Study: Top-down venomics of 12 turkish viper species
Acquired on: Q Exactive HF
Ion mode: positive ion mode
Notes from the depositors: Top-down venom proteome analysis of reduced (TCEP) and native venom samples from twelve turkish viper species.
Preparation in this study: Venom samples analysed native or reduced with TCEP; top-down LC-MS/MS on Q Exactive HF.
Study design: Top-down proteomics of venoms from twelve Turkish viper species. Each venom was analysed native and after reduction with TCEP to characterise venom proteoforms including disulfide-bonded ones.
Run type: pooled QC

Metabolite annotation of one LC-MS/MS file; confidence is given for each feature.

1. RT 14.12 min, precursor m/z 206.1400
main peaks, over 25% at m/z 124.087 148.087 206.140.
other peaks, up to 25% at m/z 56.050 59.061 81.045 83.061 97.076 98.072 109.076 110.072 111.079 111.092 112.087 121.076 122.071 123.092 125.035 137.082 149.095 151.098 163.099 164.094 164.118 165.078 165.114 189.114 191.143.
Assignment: Tentative composition C10H16N5+. Estimated probability 0.80.
Fragment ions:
  56.050 C3H6N+ (loss of C7H10N4)
  59.061 C2H7N2+ (loss of C8H9N3)
  81.045 C4H5N2+ (loss of C6H11N3)
  83.061 C4H7N2+ (loss of C6H9N3)
  97.076 C5H9N2+ (loss of C5H7N3)
  98.072 C4H8N3+ (loss of C6H8N2)
  109.076 C6H9N2+ (loss of C4H7N3)
  110.072 C5H8N3+ (loss of C5H8N2)
  111.092 C6H11N2+ (loss of C4H5N3)
  112.087 C5H10N3+ (loss of C5H6N2)
  121.076 C7H9N2+ (loss of C3H7N3)
  122.071 C6H8N3+ (loss of C4H8N2)
  123.092 C7H11N2+ (loss of C3H5N3)
  124.087 C6H10N3+ (loss of C4H6N2)
  137.082 C6H9N4+ (loss of C4H7N)
  148.087 C8H10N3+ (loss of C2H6N2)
  149.095 C8H11N3+•
  151.098 C7H11N4+ (loss of C3H5N)
  163.099 C8H11N4+ (loss of C2H5N)
  164.094 C7H10N5+ (loss of C3H6)
  164.118 C9H14N3+ (loss of CH2N2)
  165.114 C8H13N4+ (loss of C2H3N)
  189.114 C10H13N4+ (loss of NH3)
  206.140 precursor

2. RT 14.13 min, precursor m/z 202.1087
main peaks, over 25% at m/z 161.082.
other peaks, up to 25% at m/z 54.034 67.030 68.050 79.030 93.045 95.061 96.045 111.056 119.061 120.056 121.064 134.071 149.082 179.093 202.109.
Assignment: The ion is C10H12N5+. Estimated probability 1.00.
Fragment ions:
  93.045 C5H5N2+ (loss of C5H7N3)
  120.056 C6H6N3+ (loss of C4H6N2)
  161.082 C8H9N4+ (loss of C2H3N)
  202.109 precursor

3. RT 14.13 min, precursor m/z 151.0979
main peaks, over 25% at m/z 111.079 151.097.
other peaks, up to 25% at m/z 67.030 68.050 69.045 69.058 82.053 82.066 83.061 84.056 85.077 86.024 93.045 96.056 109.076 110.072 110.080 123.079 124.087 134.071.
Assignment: The ion is C7H11N4+. Estimated probability 0.99.
Fragment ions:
  68.050 C4H6N+ (loss of C3H5N3)
  69.045 C3H5N2+ (loss of C4H6N2)
  109.076 C6H9N2+ (loss of CH2N2)
  110.072 C5H8N3+ (loss of C2H3N)
  124.087 C6H10N3+ (loss of HCN)
  134.071 C7H8N3+ (loss of NH3)
  151.097 precursor

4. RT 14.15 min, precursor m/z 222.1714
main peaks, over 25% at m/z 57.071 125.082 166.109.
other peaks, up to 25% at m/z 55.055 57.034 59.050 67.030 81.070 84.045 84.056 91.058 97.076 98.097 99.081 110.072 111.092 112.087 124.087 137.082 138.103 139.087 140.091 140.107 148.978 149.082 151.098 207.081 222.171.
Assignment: C11H20N5+; most likely C11H19N5 as [M+H]+. No structure assigned. Estimated probability 0.91.
Fragment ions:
  57.071 C4H9+ (loss of C7H11N5)
  67.030 C3H3N2+ (loss of C8H17N3)
  81.070 C6H9+ (loss of C5H11N5)
  98.097 C6H12N+ (loss of C5H8N4)
  125.082 C5H9N4+ (loss of C6H11N)
  149.082 C7H9N4+ (loss of C4H11N)
  166.109 C7H12N5+ (loss of C4H8)
  222.171 precursor

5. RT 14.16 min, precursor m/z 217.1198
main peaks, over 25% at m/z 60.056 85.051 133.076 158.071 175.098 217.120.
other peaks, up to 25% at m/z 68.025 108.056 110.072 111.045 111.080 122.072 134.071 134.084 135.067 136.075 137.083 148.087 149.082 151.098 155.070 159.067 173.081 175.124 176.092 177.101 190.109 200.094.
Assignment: C10H13N6+; most likely C10H12N6 as [M+H]+. No structure assigned. Estimated probability 0.98.
Candidates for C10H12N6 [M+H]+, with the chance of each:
  2-N-(4-methylphenyl)-1,3,5-triazine-2,4,6-triamine, Cc1ccc(Nc2nc(N)nc(N)n2)cc1, p=0.10
  2-N-(3-methylphenyl)-1,3,5-triazine-2,4,6-triamine, Cc1cccc(Nc2nc(N)nc(N)n2)c1, p=0.04
  none of these, p=0.86
Fragment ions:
  110.072 C5H8N3+ (loss of C5H5N3)
  133.076 C8H9N2+ (loss of C2H4N4)
  134.071 C7H8N3+ (loss of C3H5N3)
  134.084 C8H10N2+•
  135.067 C6H7N4+ (loss of C4H6N2)
  149.082 C7H9N4+ (loss of C3H4N2)
  158.071 C9H8N3+ (loss of CH5N3)
  175.098 C9H11N4+ (loss of CH2N2)
  200.094 C10H10N5+ (loss of NH3)
  217.120 precursor

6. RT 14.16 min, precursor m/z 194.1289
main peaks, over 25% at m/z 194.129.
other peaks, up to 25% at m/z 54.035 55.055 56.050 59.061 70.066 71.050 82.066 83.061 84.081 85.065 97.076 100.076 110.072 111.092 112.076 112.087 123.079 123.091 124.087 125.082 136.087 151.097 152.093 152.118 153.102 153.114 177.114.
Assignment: Tentative composition C10H16N3O+. Estimated probability 0.84.
Fragment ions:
  54.035 C3H4N+ (loss of C7H12N2O)
  55.055 C4H7+ (loss of C6H9N3O)
  56.050 C3H6N+ (loss of C7H10N2O)
  59.061 C2H7N2+ (loss of C8H9NO)
  70.066 C4H8N+ (loss of C6H8N2O)
  71.050 C4H7O+ (loss of C6H9N3)
  82.066 C5H8N+ (loss of C5H8N2O)
  83.061 C4H7N2+ (loss of C6H9NO)
  84.081 C5H10N+ (loss of C5H6N2O)
  85.065 C5H9O+ (loss of C5H7N3)
  97.076 C5H9N2+ (loss of C5H7NO)
  100.076 C5H10NO+ (loss of C5H6N2)
  110.072 C5H8N3+ (loss of C5H8O)
  111.092 C6H11N2+ (loss of C4H5NO)
  112.076 C6H10NO+ (loss of C4H6N2)
  112.087 C5H10N3+ (loss of C5H6O)
  123.091 C7H11N2+ (loss of C3H5NO)
  124.087 C6H10N3+ (loss of C4H6O)
  136.087 C7H10N3+ (loss of C3H6O)
  152.118 C8H14N3+ (loss of C2H2O)
  153.102 C8H13N2O+ (loss of C2H3N)
  194.129 precursor

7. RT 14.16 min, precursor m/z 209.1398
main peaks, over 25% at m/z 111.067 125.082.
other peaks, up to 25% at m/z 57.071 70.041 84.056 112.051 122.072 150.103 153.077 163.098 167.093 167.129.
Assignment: Tentative composition C10H17N4O+. Estimated probability 0.64.
Fragment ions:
  57.071 C4H9+ (loss of C6H8N4O)
  111.067 C4H7N4+ (loss of C6H10O)
  112.051 C4H6N3O+ (loss of C6H11N)
  125.082 C5H9N4+ (loss of C5H8O)
  153.077 C6H9N4O+ (loss of C4H8)
  167.093 C7H11N4O+ (loss of C3H6)

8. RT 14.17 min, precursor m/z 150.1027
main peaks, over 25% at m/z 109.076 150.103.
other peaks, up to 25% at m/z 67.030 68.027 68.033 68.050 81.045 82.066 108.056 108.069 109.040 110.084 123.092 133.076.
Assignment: The ion is C8H12N3+. Estimated probability 0.98.
Fragment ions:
  67.030 C3H3N2+ (loss of C5H9N)
  68.050 C4H6N+ (loss of C4H6N2)
  109.076 C6H9N2+ (loss of C2H3N)
  150.103 precursor

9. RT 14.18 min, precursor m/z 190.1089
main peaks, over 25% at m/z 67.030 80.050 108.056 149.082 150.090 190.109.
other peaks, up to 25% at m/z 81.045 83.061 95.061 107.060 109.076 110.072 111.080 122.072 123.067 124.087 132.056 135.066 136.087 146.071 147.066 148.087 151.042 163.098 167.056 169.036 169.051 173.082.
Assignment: The ion is C9H12N5+. Estimated probability 0.99.
Fragment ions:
  67.030 C3H3N2+ (loss of C6H9N3)
  80.050 C5H6N+ (loss of C4H6N4)
  81.045 C4H5N2+ (loss of C5H7N3)
  83.061 C4H7N2+ (loss of C5H5N3)
  107.060 C6H7N2+ (loss of C3H5N3)
  108.056 C5H6N3+ (loss of C4H6N2)
  110.072 C5H8N3+ (loss of C4H4N2)
  122.072 C6H8N3+ (loss of C3H4N2)
  123.067 C5H7N4+ (loss of C4H5N)
  132.056 C7H6N3+ (loss of C2H6N2)
  135.066 C6H7N4+ (loss of C3H5N)
  147.066 C7H7N4+ (loss of C2H5N)
  148.087 C8H10N3+ (loss of CH2N2)
  149.082 C7H9N4+ (loss of C2H3N)
  150.090 C7H10N4+•
  163.098 C8H11N4+ (loss of HCN)
  173.082 C9H9N4+ (loss of NH3)
  190.109 precursor

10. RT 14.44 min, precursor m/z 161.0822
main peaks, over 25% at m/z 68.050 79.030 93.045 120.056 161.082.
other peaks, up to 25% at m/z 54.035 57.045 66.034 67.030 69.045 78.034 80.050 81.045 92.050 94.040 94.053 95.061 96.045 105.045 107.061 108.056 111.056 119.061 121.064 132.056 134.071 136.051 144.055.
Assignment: The ion is C8H9N4+. Estimated probability 1.00.
Fragment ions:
  54.035 C3H4N+ (loss of C5H5N3)
  66.034 C4H4N+ (loss of C4H5N3)
  67.030 C3H3N2+ (loss of C5H6N2)
  68.050 C4H6N+ (loss of C4H3N3)
  69.045 C3H5N2+ (loss of C5H4N2)
  78.034 C5H4N+ (loss of C3H5N3)
  79.030 C4H3N2+ (loss of C4H6N2)
  92.050 C6H6N+ (loss of C2H3N3)
  93.045 C5H5N2+ (loss of C3H4N2)
  95.061 C5H7N2+ (loss of C3H2N2)
  107.061 C6H7N2+ (loss of C2H2N2)
  108.056 C5H6N3+ (loss of C3H3N)
  119.061 C7H7N2+ (loss of CH2N2)
  120.056 C6H6N3+ (loss of C2H3N)
  121.064 C6H7N3+•
  134.071 C7H8N3+ (loss of HCN)
  161.082 precursor

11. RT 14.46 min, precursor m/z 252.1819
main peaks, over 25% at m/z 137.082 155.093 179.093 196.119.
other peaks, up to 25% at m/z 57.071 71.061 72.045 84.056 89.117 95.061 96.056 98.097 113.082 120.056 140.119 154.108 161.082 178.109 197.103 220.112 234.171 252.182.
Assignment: C12H22N5O+; most likely C12H21N5O as [M+H]+. No structure assigned. Estimated probability 0.96.
Fragment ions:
  57.071 C4H9+ (loss of C8H13N5O)
  72.045 C3H6NO+ (loss of C9H16N4)
  95.061 C5H7N2+ (loss of C7H15N3O)
  113.082 C4H9N4+ (loss of C8H13NO)
  137.082 C6H9N4+ (loss of C6H13NO)
  140.119 C7H14N3+ (loss of C5H8N2O)
  155.093 C6H11N4O+ (loss of C6H11N)
  179.093 C8H11N4O+ (loss of C4H11N)
  196.119 C8H14N5O+ (loss of C4H8)
  234.171 C12H20N5+ (loss of H2O)
  252.182 precursor

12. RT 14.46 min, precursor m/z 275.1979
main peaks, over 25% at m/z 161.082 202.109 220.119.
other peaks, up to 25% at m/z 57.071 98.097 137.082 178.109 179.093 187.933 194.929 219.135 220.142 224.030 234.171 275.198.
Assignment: The ion is C14H23N6+. Another ion of the same compound would help confirm this. Estimated probability 0.93.
Fragment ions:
  137.082 C6H9N4+ (loss of C8H14N2)
  161.082 C8H9N4+ (loss of C6H14N2)
  178.109 C8H12N5+ (loss of C6H11N)
  202.109 C10H12N5+ (loss of C4H11N)
  219.135 C10H15N6+ (loss of C4H8)
  275.198 precursor
